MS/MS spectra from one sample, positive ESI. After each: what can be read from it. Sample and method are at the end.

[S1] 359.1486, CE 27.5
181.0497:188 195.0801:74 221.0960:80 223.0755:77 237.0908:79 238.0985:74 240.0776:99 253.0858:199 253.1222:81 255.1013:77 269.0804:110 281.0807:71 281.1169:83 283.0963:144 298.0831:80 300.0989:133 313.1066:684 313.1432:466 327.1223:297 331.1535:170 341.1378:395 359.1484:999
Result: C20H23O6+; most likely C20H22O6 as [M+H]+. No structure assigned. Likely class: 2-arylbenzofuran flavonoids.
Possible structures for C20H22O6 [M+H]+ (probability): COc1cc(-c2cc3cc(CCCO)cc(OC)c3o2)cc(OC)c1O: 44%; not listed: 56%
Peak assignments: 359.1484 = C20H23O6+ precursor; 341.1378 = C20H21O5+ (H2O lost); 331.1535 = C19H23O5+ (CO lost); 327.1223 = C19H19O5+ (CH4O lost); 313.1432 = C19H21O4+ (CH2O2 lost); 313.1066 = C18H17O5+ (C2H6O lost); 300.0989 = C17H16O5+•; 298.0831 = C17H14O5+•; 283.0963 = C17H15O4+ (C3H8O2 lost); 281.1169 = C18H17O3+ (C2H6O3 lost); 281.0807 = C17H13O4+ (C3H10O2 lost); 269.0804 = C16H13O4+ (C4H10O2 lost); 255.1013 = C16H15O3+ (C4H8O3 lost); 253.1222 = C17H17O2+ (C3H6O4 lost); 253.0858 = C16H13O3+ (C4H10O3 lost); 240.0776 = C15H12O3+•; 238.0985 = C16H14O2+•; 237.0908 = C16H13O2+ (C4H10O4 lost); 223.0755 = C15H11O2+ (C5H12O4 lost); 221.0960 = C16H13O+ (C4H10O5 lost); 195.0801 = C14H11O+ (C6H12O5 lost); 181.0497 = C9H9O4+ (C11H14O2 lost)

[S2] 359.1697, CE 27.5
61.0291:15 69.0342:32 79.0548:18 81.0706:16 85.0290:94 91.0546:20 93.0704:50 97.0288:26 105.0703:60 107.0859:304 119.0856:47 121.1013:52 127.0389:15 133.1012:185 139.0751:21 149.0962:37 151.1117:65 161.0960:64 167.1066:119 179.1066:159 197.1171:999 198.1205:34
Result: C17H27O8+; most likely C17H26O8 as [M+H]+. No structure assigned.
Peak assignments: 197.1171 = C11H17O3+ (C6H10O5 lost); 179.1066 = C11H15O2+ (C6H12O6 lost); 167.1066 = C10H15O2+ (C7H12O6 lost); 161.0960 = C11H13O+ (C6H14O7 lost); 151.1117 = C10H15O+; 133.1012 = C10H13+; 121.1013 = C9H13+; 119.0856 = C9H11+; 107.0859 = C8H11+; 105.0703 = C8H9+; 93.0704 = C7H9+; 85.0290 = C4H5O2+

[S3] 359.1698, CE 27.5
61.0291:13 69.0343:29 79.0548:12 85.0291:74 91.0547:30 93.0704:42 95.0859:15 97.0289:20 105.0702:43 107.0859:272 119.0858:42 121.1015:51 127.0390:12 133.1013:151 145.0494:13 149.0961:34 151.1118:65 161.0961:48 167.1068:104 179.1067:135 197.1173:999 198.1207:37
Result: C17H27O8+; most likely C17H26O8 as [M+H]+. No structure assigned.
Peak assignments: 197.1173 = C11H17O3+ (C6H10O5 lost); 179.1067 = C11H15O2+ (C6H12O6 lost); 167.1068 = C10H15O2+ (C7H12O6 lost); 161.0961 = C11H13O+ (C6H14O7 lost); 151.1118 = C10H15O+; 133.1013 = C10H13+; 121.1015 = C9H13+; 119.0858 = C9H11+; 107.0859 = C8H11+; 105.0702 = C8H9+; 93.0704 = C7H9+; 85.0291 = C4H5O2+

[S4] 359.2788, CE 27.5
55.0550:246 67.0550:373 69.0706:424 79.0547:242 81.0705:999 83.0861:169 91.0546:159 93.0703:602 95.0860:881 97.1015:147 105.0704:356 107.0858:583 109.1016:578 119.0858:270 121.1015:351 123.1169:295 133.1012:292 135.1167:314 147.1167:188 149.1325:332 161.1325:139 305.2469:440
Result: C20H39O5+; most likely C20H38O5 as [M+H]+. No structure assigned.
Peak assignments: 305.2469 = C20H33O2+ (3 H2O lost); 161.1325 = C12H17+ (C8H22O5 lost); 149.1325 = C11H17+; 147.1167 = C11H15+; 135.1167 = C10H15+; 133.1012 = C10H13+; 123.1169 = C9H15+; 121.1015 = C9H13+; 119.0858 = C9H11+; 109.1016 = C8H13+; 107.0858 = C8H11+; 105.0704 = C8H9+; 97.1015 = C7H13+; 95.0860 = C7H11+; 93.0703 = C7H9+; 91.0546 = C7H7+; 83.0861 = C6H11+; 81.0705 = C6H9+; 79.0547 = C6H7+; 69.0706 = C5H9+; 67.0550 = C5H7+; 55.0550 = C4H7+

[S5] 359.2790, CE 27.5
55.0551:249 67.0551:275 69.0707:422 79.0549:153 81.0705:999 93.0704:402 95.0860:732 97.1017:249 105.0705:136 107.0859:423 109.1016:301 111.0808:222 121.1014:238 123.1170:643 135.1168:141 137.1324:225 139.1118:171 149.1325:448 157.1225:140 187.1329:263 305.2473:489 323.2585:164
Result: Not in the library, but it fragments like FA 18:1;O2 offset by +44.0262 = +C2H4O. 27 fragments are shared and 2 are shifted. Likely C20H38O5, observed as [M+H]+. The formula is firmer than the structure.
Peak assignments: 323.2585 = C20H35O3+ (2 H2O lost); 305.2473 = C20H33O2+ (3 H2O lost); 149.1325 = C11H17+; 139.1118 = C9H15O+; 137.1324 = C10H17+; 135.1168 = C10H15+; 123.1170 = C9H15+; 121.1014 = C9H13+; 111.0808 = C7H11O+; 109.1016 = C8H13+; 107.0859 = C8H11+; 105.0705 = C8H9+; 97.1017 = C7H13+; 95.0860 = C7H11+; 93.0704 = C7H9+; 81.0705 = C6H9+; 79.0549 = C6H7+; 69.0707 = C5H9+; 67.0551 = C5H7+; 55.0551 = C4H7+

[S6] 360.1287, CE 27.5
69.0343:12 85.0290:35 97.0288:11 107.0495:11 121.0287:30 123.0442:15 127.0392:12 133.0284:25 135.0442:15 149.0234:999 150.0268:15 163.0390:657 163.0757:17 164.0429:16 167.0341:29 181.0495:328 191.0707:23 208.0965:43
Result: C15H22NO9+; most likely C15H18O9 as [M+NH4]+. No structure assigned. Likely class: Organooxygen compounds.
Possible structures for C15H18O9 [M+NH4]+ (probability): COC(=O)c1ccccc1C(=O)OC1OC(CO)C(O)C(O)C1O (in silico): 15%; not listed: 85%
Peak assignments: 208.0965 = C11H14NO3+ (C4H8O6 lost); 181.0495 = C9H9O4+ (C6H13NO5 lost); 163.0390 = C9H7O3+ (C6H15NO6 lost); 149.0234 = C8H5O3+

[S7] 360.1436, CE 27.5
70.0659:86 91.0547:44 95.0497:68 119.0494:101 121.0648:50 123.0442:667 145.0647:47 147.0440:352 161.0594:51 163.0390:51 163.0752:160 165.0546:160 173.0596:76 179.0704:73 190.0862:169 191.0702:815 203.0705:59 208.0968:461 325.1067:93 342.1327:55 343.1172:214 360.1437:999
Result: Ion formula C19H22NO6+; adduct and structure open. Likely class: Flavonoids.
Peak assignments: 360.1437 = C19H22NO6+ precursor; 343.1172 = C19H19O6+ (NH3 lost); 342.1327 = C19H20NO5+ (H2O lost); 325.1067 = C19H17O5+ (H2O + NH3 lost); 208.0968 = C11H14NO3+ (C8H8O3 lost); 203.0705 = C12H11O3+ (C7H11NO3 lost); 191.0702 = C11H11O3+ (C8H11NO3 lost); 190.0862 = C11H12NO2+ (C8H10O4 lost); 179.0704 = C10H11O3+ (C9H11NO3 lost); 173.0596 = C11H9O2+ (C8H13NO4 lost); 165.0546 = C9H9O3+ (C10H13NO3 lost); 163.0752 = C10H11O2+ (C9H11NO4 lost); 163.0390 = C9H7O3+ (C10H15NO3 lost); 161.0594 = C10H9O2+ (C9H13NO4 lost); 147.0440 = C9H7O2+; 145.0647 = C10H9O+; 123.0442 = C7H7O2+; 121.0648 = C8H9O+; 119.0494 = C8H7O+; 95.0497 = C6H7O+; 91.0547 = C7H7+; 70.0659 = C4H8N+

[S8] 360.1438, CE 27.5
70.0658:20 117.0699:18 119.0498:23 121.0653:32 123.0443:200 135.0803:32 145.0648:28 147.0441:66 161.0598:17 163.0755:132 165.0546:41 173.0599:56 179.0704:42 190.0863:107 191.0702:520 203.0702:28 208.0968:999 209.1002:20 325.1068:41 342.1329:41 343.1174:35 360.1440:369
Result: Ion formula C19H22NO6+; adduct and structure open. Likely class: Flavonoids.
Peak assignments: 360.1440 = C19H22NO6+ precursor; 342.1329 = C19H20NO5+ (H2O lost); 325.1068 = C19H17O5+ (H2O + NH3 lost); 208.0968 = C11H14NO3+ (C8H8O3 lost); 191.0702 = C11H11O3+ (C8H11NO3 lost); 190.0863 = C11H12NO2+ (C8H10O4 lost); 179.0704 = C10H11O3+ (C9H11NO3 lost); 173.0599 = C11H9O2+ (C8H13NO4 lost); 165.0546 = C9H9O3+ (C10H13NO3 lost); 163.0755 = C10H11O2+ (C9H11NO4 lost); 147.0441 = C9H7O2+; 123.0443 = C7H7O2+

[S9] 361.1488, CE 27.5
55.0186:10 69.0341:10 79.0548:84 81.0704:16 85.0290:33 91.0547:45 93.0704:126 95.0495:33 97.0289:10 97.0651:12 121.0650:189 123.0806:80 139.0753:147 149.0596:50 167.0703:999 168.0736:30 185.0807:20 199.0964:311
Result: C16H25O9+; most likely C16H24O9 as [M+H]+. No structure assigned.
Possible structures for C16H24O9 [M+H]+ (probability): COC(=O)C1=COC(OC2OC(CO)C(O)C(O)C2O)C2CCCC12 (in silico): 13%; not listed: 87%
Peak assignments: 199.0964 = C10H15O4+ (C6H10O5 lost); 167.0703 = C9H11O3+ (C7H14O6 lost); 149.0596 = C9H9O2+; 139.0753 = C8H11O2+; 123.0806 = C8H11O+; 121.0650 = C8H9O+; 93.0704 = C7H9+; 91.0547 = C7H7+; 79.0548 = C6H7+

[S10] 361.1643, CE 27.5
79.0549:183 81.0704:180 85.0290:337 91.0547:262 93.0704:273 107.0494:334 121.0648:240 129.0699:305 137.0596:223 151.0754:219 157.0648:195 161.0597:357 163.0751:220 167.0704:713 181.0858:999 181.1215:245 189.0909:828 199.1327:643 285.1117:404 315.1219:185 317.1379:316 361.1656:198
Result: Ion formula C20H25O6+; adduct and structure open.
Peak assignments: 361.1656 = C20H25O6+ precursor; 317.1379 = C18H21O5+ (C2H4O lost); 315.1219 = C18H19O5+ (C2H6O lost); 285.1117 = C17H17O4+ (C3H8O2 lost); 199.1327 = C11H19O3+ (C9H6O3 lost); 189.0909 = C12H13O2+ (C8H12O4 lost); 181.1215 = C11H17O2+ (C9H8O4 lost); 181.0858 = C10H13O3+ (C10H12O3 lost); 167.0704 = C9H11O3+ (C11H14O3 lost); 163.0751 = C10H11O2+ (C10H14O4 lost); 161.0597 = C10H9O2+; 157.0648 = C11H9O+; 151.0754 = C9H11O2+; 137.0596 = C8H9O2+; 129.0699 = C10H9+; 121.0648 = C8H9O+; 107.0494 = C7H7O+; 93.0704 = C7H9+; 91.0547 = C7H7+; 85.0290 = C4H5O2+; 81.0704 = C6H9+; 79.0549 = C6H7+

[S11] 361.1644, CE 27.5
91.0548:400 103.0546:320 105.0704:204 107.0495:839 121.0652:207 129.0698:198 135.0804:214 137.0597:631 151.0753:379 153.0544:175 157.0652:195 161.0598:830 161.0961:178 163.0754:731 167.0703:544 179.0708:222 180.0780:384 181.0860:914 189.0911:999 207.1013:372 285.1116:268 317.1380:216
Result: Ion formula C20H25O6+; adduct and structure open.
Peak assignments: 317.1380 = C18H21O5+ (C2H4O lost); 285.1116 = C17H17O4+ (C3H8O2 lost); 207.1013 = C12H15O3+ (C8H10O3 lost); 189.0911 = C12H13O2+ (C8H12O4 lost); 181.0860 = C10H13O3+ (C10H12O3 lost); 180.0780 = C10H12O3+•; 179.0708 = C10H11O3+ (C10H14O3 lost); 167.0703 = C9H11O3+ (C11H14O3 lost); 163.0754 = C10H11O2+ (C10H14O4 lost); 161.0961 = C11H13O+; 161.0598 = C10H9O2+; 157.0652 = C11H9O+; 153.0544 = C8H9O3+; 151.0753 = C9H11O2+; 137.0597 = C8H9O2+; 135.0804 = C9H11O+; 129.0698 = C10H9+; 121.0652 = C8H9O+; 107.0495 = C7H7O+; 105.0704 = C8H9+; 103.0546 = C8H7+; 91.0548 = C7H7+

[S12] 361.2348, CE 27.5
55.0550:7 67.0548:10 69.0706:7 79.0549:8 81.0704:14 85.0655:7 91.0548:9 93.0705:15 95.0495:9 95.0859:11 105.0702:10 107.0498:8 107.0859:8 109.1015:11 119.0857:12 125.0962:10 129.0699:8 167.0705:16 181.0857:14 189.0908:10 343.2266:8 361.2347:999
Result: Tentative composition C20H34NaO4+.
Peak assignments: 361.2347 = C20H34NaO4+ precursor; 189.0908 = C12H13O2+ (C8H21NaO2 lost); 181.0857 = C10H13O3+ (C10H21NaO lost); 167.0705 = C9H11O3+ (C11H23NaO lost); 129.0699 = C10H9+; 125.0962 = C8H13O+; 119.0857 = C9H11+; 109.1015 = C8H13+; 107.0859 = C8H11+; 107.0498 = C7H7O+; 105.0702 = C8H9+; 95.0859 = C7H11+; 95.0495 = C6H7O+; 93.0705 = C7H9+; 91.0548 = C7H7+; 85.0655 = C5H9O+; 81.0704 = C6H9+; 79.0549 = C6H7+; 69.0706 = C5H9+; 67.0548 = C5H7+; 55.0550 = C4H7+

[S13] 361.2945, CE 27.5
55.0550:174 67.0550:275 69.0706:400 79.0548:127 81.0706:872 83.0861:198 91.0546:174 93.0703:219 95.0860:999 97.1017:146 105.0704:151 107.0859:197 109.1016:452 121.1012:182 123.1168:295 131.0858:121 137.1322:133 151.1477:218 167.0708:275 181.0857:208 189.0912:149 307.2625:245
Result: C20H41O5+; most likely C20H40O5 as [M+H]+. No structure assigned.
Peak assignments: 307.2625 = C20H35O2+ (3 H2O lost); 151.1477 = C11H19+; 137.1322 = C10H17+; 131.0858 = C10H11+; 123.1168 = C9H15+; 121.1012 = C9H13+; 109.1016 = C8H13+; 107.0859 = C8H11+; 105.0704 = C8H9+; 97.1017 = C7H13+; 95.0860 = C7H11+; 93.0703 = C7H9+; 91.0546 = C7H7+; 83.0861 = C6H11+; 81.0706 = C6H9+; 79.0548 = C6H7+; 69.0706 = C5H9+; 67.0550 = C5H7+; 55.0550 = C4H7+

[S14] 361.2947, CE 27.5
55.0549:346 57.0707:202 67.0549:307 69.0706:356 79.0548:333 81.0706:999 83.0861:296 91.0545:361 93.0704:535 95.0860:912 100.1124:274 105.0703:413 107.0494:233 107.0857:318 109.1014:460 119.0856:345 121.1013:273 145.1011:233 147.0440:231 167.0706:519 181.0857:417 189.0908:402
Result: C20H41O5+; most likely C20H40O5 as [M+H]+. No structure assigned.
Peak assignments: 145.1011 = C11H13+; 121.1013 = C9H13+; 119.0856 = C9H11+; 109.1014 = C8H13+; 107.0857 = C8H11+; 107.0494 = C7H7O+; 105.0703 = C8H9+; 95.0860 = C7H11+; 93.0704 = C7H9+; 91.0545 = C7H7+; 83.0861 = C6H11+; 81.0706 = C6H9+; 79.0548 = C6H7+; 69.0706 = C5H9+; 67.0549 = C5H7+; 57.0707 = C4H9+; 55.0549 = C4H7+

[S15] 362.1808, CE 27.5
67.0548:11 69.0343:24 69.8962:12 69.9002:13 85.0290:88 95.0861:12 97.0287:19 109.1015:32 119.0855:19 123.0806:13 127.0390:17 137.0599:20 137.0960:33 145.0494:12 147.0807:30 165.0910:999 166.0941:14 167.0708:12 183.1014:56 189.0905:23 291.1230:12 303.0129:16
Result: C16H28NO8+; most likely C16H24O8 as [M+NH4]+. No structure assigned.
Possible structures for C16H24O8 [M+NH4]+ (probability): CC(C)c1cc(O)c(CO)cc1OC1OC(CO)C(O)C(O)C1O (in silico): 14%; not listed: 86%
Peak assignments: 183.1014 = C10H15O3+ (C6H13NO5 lost); 165.0910 = C10H13O2+ (C6H15NO6 lost); 85.0290 = C4H5O2+

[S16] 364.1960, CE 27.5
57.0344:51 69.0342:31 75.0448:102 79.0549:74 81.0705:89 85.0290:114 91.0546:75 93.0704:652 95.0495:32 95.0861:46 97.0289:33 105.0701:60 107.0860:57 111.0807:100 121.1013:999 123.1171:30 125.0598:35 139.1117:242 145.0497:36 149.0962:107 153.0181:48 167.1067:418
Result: [M+NH4]+ of [(2S,3R,4S,5S,6R)-3,4,5-trihydroxy-6-(hydroxymethyl)oxan-2-yl] (2E,6E)-8-hydroxy-2,6-dimethylocta-2,6-dienoate (C16H26O8); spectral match. CC(=CCO)CCC=C(C)C(=O)OC1OC(CO)C(O)C(O)C1O No standard was run, so an isomer is possible. Class: Lipids and lipid-like molecules / Prenol lipids.
Peak assignments: 167.1067 = C10H15O2+ (C6H15NO6 lost); 149.0962 = C10H13O+; 145.0497 = C6H9O4+; 139.1117 = C9H15O+; 125.0598 = C7H9O2+; 123.1171 = C9H15+; 121.1013 = C9H13+; 111.0807 = C7H11O+; 107.0860 = C8H11+; 105.0701 = C8H9+; 97.0289 = C5H5O2+; 95.0861 = C7H11+; 95.0495 = C6H7O+; 93.0704 = C7H9+; 91.0546 = C7H7+; 85.0290 = C4H5O2+; 81.0705 = C6H9+; 79.0549 = C6H7+; 75.0448 = C3H7O2+; 69.0342 = C4H5O+; 57.0344 = C3H5O+

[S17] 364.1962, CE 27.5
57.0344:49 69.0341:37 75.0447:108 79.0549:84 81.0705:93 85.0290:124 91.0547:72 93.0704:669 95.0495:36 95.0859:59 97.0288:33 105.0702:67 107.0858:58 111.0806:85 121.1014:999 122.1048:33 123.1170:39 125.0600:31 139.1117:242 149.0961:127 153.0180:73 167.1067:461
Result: Putatively [(2S,3R,4S,5S,6R)-3,4,5-trihydroxy-6-(hydroxymethyl)oxan-2-yl] (2E,6E)-8-hydroxy-2,6-dimethylocta-2,6-dienoate (C16H26O8, [M+NH4]+): CC(=CCO)CCC=C(C)C(=O)OC1OC(CO)C(O)C(O)C1O Isomers are not excluded.
Peak assignments: 167.1067 = C10H15O2+ (C6H15NO6 lost); 149.0961 = C10H13O+; 139.1117 = C9H15O+; 125.0600 = C7H9O2+; 123.1170 = C9H15+; 121.1014 = C9H13+; 111.0806 = C7H11O+; 107.0858 = C8H11+; 105.0702 = C8H9+; 97.0288 = C5H5O2+; 95.0859 = C7H11+; 95.0495 = C6H7O+; 93.0704 = C7H9+; 91.0547 = C7H7+; 85.0290 = C4H5O2+; 81.0705 = C6H9+; 79.0549 = C6H7+; 75.0447 = C3H7O2+; 69.0341 = C4H5O+; 57.0344 = C3H5O+

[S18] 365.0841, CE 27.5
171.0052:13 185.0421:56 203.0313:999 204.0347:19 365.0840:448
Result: C15H18NaO9+; most likely C15H18O9 as [M+Na]+. No structure assigned. Likely class: Organooxygen compounds.
Peak assignments: 365.0840 = C15H18NaO9+ precursor; 203.0313 = C9H8NaO4+ (C6H10O5 lost); 185.0421 = C6H10NaO5+ (C9H8O4 lost)

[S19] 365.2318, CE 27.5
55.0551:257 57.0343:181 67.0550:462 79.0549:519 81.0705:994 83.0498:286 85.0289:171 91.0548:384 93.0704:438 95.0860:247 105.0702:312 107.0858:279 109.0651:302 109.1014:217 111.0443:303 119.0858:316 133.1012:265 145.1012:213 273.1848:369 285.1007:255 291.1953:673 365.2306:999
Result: Ion formula C21H33O5+; adduct and structure open.
Peak assignments: 365.2306 = C21H33O5+ precursor; 291.1953 = C18H27O3+ (C3H6O2 lost); 273.1848 = C18H25O2+ (C3H8O3 lost); 145.1012 = C11H13+; 133.1012 = C10H13+; 119.0858 = C9H11+; 111.0443 = C6H7O2+; 109.1014 = C8H13+; 109.0651 = C7H9O+; 107.0858 = C8H11+; 105.0702 = C8H9+; 95.0860 = C7H11+; 93.0704 = C7H9+; 91.0548 = C7H7+; 85.0289 = C4H5O2+; 83.0498 = C5H7O+; 81.0705 = C6H9+; 79.0549 = C6H7+; 67.0550 = C5H7+; 57.0343 = C3H5O+; 55.0551 = C4H7+

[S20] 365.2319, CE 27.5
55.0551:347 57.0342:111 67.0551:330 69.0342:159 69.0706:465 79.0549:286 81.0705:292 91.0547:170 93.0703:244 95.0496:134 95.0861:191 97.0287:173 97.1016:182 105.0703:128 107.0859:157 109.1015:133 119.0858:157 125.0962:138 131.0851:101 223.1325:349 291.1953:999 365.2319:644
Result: Ion formula C21H33O5+; adduct and structure open.
Peak assignments: 365.2319 = C21H33O5+ precursor; 291.1953 = C18H27O3+ (C3H6O2 lost); 223.1325 = C13H19O3+ (C8H14O2 lost); 131.0851 = C10H11+; 125.0962 = C8H13O+; 119.0858 = C9H11+; 109.1015 = C8H13+; 107.0859 = C8H11+; 105.0703 = C8H9+; 97.1016 = C7H13+; 97.0287 = C5H5O2+; 95.0861 = C7H11+; 95.0496 = C6H7O+; 93.0703 = C7H9+; 91.0547 = C7H7+; 81.0705 = C6H9+; 79.0549 = C6H7+; 69.0706 = C5H9+; 69.0342 = C4H5O+; 67.0551 = C5H7+; 57.0342 = C3H5O+; 55.0551 = C4H7+

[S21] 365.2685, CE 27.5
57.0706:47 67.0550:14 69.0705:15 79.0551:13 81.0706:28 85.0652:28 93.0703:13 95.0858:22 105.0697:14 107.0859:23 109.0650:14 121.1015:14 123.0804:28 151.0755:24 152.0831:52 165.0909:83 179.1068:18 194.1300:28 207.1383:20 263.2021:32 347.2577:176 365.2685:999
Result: Ion formula C22H37O4+; adduct and structure open.
Peak assignments: 365.2685 = C22H37O4+ precursor; 347.2577 = C22H35O3+ (H2O lost); 207.1383 = C13H19O2+ (C9H18O2 lost); 194.1300 = C12H18O2+•; 179.1068 = C11H15O2+ (C11H22O2 lost); 165.0909 = C10H13O2+; 152.0831 = C9H12O2+•; 151.0755 = C9H11O2+; 123.0804 = C8H11O+; 121.1015 = C9H13+; 109.0650 = C7H9O+; 107.0859 = C8H11+; 105.0697 = C8H9+; 95.0858 = C7H11+; 93.0703 = C7H9+; 85.0652 = C5H9O+; 81.0706 = C6H9+; 79.0551 = C6H7+; 69.0705 = C5H9+; 67.0550 = C5H7+; 57.0706 = C4H9+

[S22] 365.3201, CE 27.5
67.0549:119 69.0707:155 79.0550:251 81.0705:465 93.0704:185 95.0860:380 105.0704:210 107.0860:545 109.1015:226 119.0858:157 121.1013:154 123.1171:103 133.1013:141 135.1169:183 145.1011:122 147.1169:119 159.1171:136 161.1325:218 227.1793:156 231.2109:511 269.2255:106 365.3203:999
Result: Ion formula C27H41+; adduct and structure open. Likely class: Steroids and steroid derivatives.
Peak assignments: 365.3203 = C27H41+ precursor; 231.2109 = C17H27+ (C10H14 lost); 227.1793 = C17H23+ (C10H18 lost); 161.1325 = C12H17+; 159.1171 = C12H15+; 147.1169 = C11H15+; 145.1011 = C11H13+; 135.1169 = C10H15+; 133.1013 = C10H13+; 123.1171 = C9H15+; 121.1013 = C9H13+; 119.0858 = C9H11+; 109.1015 = C8H13+; 107.0860 = C8H11+; 105.0704 = C8H9+; 95.0860 = C7H11+; 93.0704 = C7H9+; 81.0705 = C6H9+; 79.0550 = C6H7+; 69.0707 = C5H9+; 67.0549 = C5H7+

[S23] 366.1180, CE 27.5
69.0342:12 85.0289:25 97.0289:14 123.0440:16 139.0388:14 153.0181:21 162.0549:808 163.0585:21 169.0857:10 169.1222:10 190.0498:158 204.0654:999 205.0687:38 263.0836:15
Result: Ion formula C17H20NO8+; adduct and structure open.
Peak assignments: 204.0654 = C11H10NO3+ (C6H10O5 lost); 190.0498 = C10H8NO3+ (C7H12O5 lost); 162.0549 = C9H8NO2+

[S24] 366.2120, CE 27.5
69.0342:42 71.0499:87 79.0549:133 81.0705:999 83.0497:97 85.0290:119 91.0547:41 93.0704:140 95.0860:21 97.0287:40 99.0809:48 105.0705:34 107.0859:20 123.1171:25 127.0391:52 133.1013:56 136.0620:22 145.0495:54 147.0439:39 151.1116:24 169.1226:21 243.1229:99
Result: C16H32NO8+; most likely C16H28O8 as [M+NH4]+. No structure assigned.
Peak assignments: 145.0495 = C6H9O4+; 133.1013 = C10H13+; 127.0391 = C6H7O3+; 99.0809 = C6H11O+; 97.0287 = C5H5O2+; 93.0704 = C7H9+; 91.0547 = C7H7+; 85.0290 = C4H5O2+; 83.0497 = C5H7O+; 81.0705 = C6H9+; 79.0549 = C6H7+; 71.0499 = C4H7O+; 69.0342 = C4H5O+

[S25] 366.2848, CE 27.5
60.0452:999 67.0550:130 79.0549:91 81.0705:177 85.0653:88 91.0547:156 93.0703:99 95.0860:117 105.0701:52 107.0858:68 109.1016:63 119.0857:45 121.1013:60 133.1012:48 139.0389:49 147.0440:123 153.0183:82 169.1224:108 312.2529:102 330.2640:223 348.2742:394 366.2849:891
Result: C18H40NO6+; most likely C18H39NO6 as [M+H]+. No structure assigned.
Peak assignments: 366.2849 = C18H40NO6+ precursor; 348.2742 = C18H38NO5+ (H2O lost); 330.2640 = C18H36NO4+ (2 H2O lost); 312.2529 = C18H34NO3+ (3 H2O lost); 169.1224 = C10H17O2+ (C8H23NO4 lost); 139.0389 = C7H7O3+; 133.1012 = C10H13+; 121.1013 = C9H13+; 119.0857 = C9H11+; 109.1016 = C8H13+; 107.0858 = C8H11+; 105.0701 = C8H9+; 95.0860 = C7H11+; 93.0703 = C7H9+; 91.0547 = C7H7+; 85.0653 = C5H9O+; 81.0705 = C6H9+; 79.0549 = C6H7+; 67.0550 = C5H7+; 60.0452 = C2H6NO+

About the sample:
Source given for the study: Vernicia fordii
Instrument: Q Exactive
Study: Reference metabolome of Vernicia fordii, several tissues, redundant spectra removed
